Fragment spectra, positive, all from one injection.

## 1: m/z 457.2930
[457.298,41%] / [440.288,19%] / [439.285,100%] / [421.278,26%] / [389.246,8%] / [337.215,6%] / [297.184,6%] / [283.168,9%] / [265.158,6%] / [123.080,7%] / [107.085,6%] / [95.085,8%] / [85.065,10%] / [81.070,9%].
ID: The ion is C28H41O5+. Observed at 5.0 min.
Annotated peaks: 81.070: C6H9+; 85.065: C5H9O+; 95.085: C7H11+; 107.085: C8H11+; 123.080: C8H11O+; 265.158: C19H21O+ (C9H20O4 lost); 283.168: C19H23O2+ (C9H18O3 lost); 297.184: C20H25O2+ (C8H16O3 lost); 337.215: C23H29O2+ (C5H12O3 lost); 389.246: C27H33O2+ (CH8O3 lost); 439.285: C28H39O4+ (H2O lost); 457.298: C28H41O5+ precursor

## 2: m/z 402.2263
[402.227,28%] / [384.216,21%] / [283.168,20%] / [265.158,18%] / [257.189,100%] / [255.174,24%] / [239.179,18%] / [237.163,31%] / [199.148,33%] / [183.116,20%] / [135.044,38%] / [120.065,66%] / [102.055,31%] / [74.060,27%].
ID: The ion is C23H32NO5+. Observed at 5.0 min.
Annotated peaks: 74.060: C3H8NO+; 102.055: C4H8NO2+; 120.065: C4H10NO3+; 135.044: C8H7O2+; 183.116: C14H15+; 199.148: C15H19+; 237.163: C18H21+ (C5H11NO5 lost); 239.179: C18H23+ (C5H9NO5 lost); 255.174: C18H23O+ (C5H9NO4 lost); 257.189: C18H25O+ (C5H7NO4 lost); 265.158: C19H21O+ (C4H11NO4 lost); 283.168: C19H23O2+ (C4H9NO3 lost); 384.216: C23H30NO4+ (H2O lost); 402.227: C23H32NO5+ precursor

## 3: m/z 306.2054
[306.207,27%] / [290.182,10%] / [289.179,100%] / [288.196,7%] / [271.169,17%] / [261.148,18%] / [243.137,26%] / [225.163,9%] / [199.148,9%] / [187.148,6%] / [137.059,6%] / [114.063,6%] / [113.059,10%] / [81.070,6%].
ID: The ion is C18H28NO3+. Observed at 5.0 min.
Annotated peaks: 81.070: C6H9+; 113.059: C6H9O2+ (C12H19NO lost); 137.059: C8H9O2+ (C10H19NO lost); 187.148: C14H19+ (C4H9NO3 lost); 199.148: C15H19+ (C3H9NO3 lost); 225.163: C17H21+ (CH7NO3 lost); 243.137: C16H19O2+ (C2H9NO lost); 261.148: C16H21O3+ (C2H7N lost); 271.169: C18H23O2+ (H2O + NH3 lost); 288.196: C18H26NO2+ (H2O lost); 289.179: C18H25O3+ (NH3 lost); 306.207: C18H28NO3+ precursor

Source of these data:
Sample origin: Alternaria
Instrument: Q Exactive
Method: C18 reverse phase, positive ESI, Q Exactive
Material: fungal culture extract
Time: 3 weeks
Extract: ethyl acetate
Dataset: Chemical and Genetic Fungal Diversity
Accession: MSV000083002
